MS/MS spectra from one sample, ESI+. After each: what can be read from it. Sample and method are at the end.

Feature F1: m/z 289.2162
strong (>30%): 121.1012 133.1012 289.2168 [precursor]
medium (5-30%): 67.0546 [C5H7+] 81.0701 [C6H9+] 91.0543 [C7H7+ (loss of C12H22O2)] 93.0699 [C7H9+ (loss of C12H20O2)] 95.0856 [C7H11+ (loss of C12H18O2)] 105.0699 [C8H9+ (loss of C11H20O2)] 107.0855 [C8H11+ (loss of C11H18O2)] 119.0855 [C9H11+ (loss of C10H18O2)] 135.1168 145.1012 147.1168 159.1169 161.1326 [C12H17+ (loss of C7H12O2)] 173.1326 [C13H17+ (loss of C6H12O2)] 175.1481 [C13H19+ (loss of C6H10O2)]
The ion is C19H29O2+. RT 6.4 min.

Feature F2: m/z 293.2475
strong (>30%): 165.1274 [C11H17O+ (loss of C8H16O)] 293.2476 [precursor]
medium (5-30%): 67.0546 [C5H7+] 69.0702 [C5H9+] 71.0858 [C5H11+] 81.0701 [C6H9+] 93.0700 [C7H9+] 95.0855 [C7H11+ (loss of C12H22O2)] 99.0805 [C6H11O+ (loss of C13H22O)] 105.0699 [C8H9+ (loss of C11H24O2)] 107.0855 [C8H11+ (loss of C11H22O2)] 109.0648 [C7H9O+ (loss of C12H24O)] 109.1012 [C8H13+ (loss of C11H20O2)] 121.0647 [C8H9O+ (loss of C11H24O)] 121.1011 137.0961 [C9H13O+ (loss of C10H20O)] 177.1274 [C12H17O+ (loss of C7H16O)] 275.2370 [C19H31O+ (loss of H2O)]
The ion is C19H33O2+. RT 6.4 min.

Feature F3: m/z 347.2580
strong (>30%): 329.2477 [C22H33O2+ (loss of H2O)] 347.2572 [precursor]
medium (5-30%): 67.0546 [C5H7+] 69.0702 [C5H9+] 81.0701 [C6H9+] 93.0700 [C7H9+] 95.0856 [C7H11+] 97.0649 [C6H9O+] 107.0856 [C8H11+] 109.1013 [C8H13+] 119.0856 [C9H11+] 121.1013 131.0855 133.1012 135.1169 145.1012 159.1169 173.1327 [C13H17+ (loss of C9H18O3)]
The ion is C22H35O3+. RT 6.4 min.

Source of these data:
Source given for the study: environmental samples
Mass spectrometer: Q Exactive
Method: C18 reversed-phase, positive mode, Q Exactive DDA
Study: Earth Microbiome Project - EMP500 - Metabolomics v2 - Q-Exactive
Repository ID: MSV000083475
